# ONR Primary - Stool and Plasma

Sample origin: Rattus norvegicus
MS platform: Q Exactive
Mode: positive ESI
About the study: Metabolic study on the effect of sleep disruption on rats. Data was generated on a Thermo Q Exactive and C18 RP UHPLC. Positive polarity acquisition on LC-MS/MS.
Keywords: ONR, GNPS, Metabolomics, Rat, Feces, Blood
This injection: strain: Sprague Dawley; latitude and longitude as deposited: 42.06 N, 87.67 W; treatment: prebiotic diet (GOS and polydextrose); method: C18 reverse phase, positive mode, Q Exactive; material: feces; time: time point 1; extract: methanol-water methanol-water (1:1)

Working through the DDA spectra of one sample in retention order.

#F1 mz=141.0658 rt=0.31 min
big peaks (50-100%): 123.055 [C6H7N2O+ (loss of H2O)] | mid-size peaks (15-50%): 81.045 [C4H5N2+ (loss of C2H4O2)], 95.061 [C5H7N2+ (loss of CH2O2)], 141.066 [precursor] | small peaks (0-15%): 100.025, 105.004, 118.035, 119.019, 124.059, 128.019
ID: Ion C6H9N2O2+, likely [M+H]+ of C6H8N2O2; structure open. (p = 0.96).
Chance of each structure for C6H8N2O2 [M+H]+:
imidazole propionate, O=C(O)CCc1c[nH]cn1, p=47%
2-(1,2-dihydropyrazin-2-yl)acetic acid, O=C(O)CC1C=NC=CN1, p=5%
something else, p=48%

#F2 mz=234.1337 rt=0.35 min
big peaks (50-100%): 84.081 [C5H10N+ (loss of C5H10O5)], 138.091 [C8H12NO+ (loss of C2H8O4)], 234.134 [precursor] | mid-size peaks (15-50%): 70.066 [C4H8N+ (loss of C6H12O5)], 86.097 [C5H12N+ (loss of C5H8O5)], 101.060 [C5H9O2+ (loss of C5H11NO3)], 116.071 [C5H10NO2+ (loss of C5H10O3)], 130.086 [C6H12NO2+ (loss of C4H8O3)], 198.112 [C10H16NO3+ (loss of 2 H2O)], 216.123 [C10H18NO4+ (loss of H2O)]
ID: Ion C10H20NO5+, likely [M+H]+ of C10H19NO5; structure open. (p = 0.98)

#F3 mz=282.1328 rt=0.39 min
big peaks (50-100%): 282.133 [precursor] | mid-size peaks (15-50%): 70.066 [C4H8N+], 84.081 [C5H10N+ (loss of C9H10O5)], 101.060 [C5H9O2+ (loss of C9H11NO3)], 182.081 [C9H12NO3+ (loss of C5H8O2)] | small peaks (0-15%): 55.055 [C4H7+], 122.060 [C7H8NO+ (loss of C7H12O4)], 130.086 [C6H12NO2+ (loss of C8H8O3)], 136.076 [C8H10NO+ (loss of C6H10O4)], 222.112 [C12H16NO3+ (loss of C2H4O2)]
ID: The ion is C14H20NO5+. (p = 0.97)
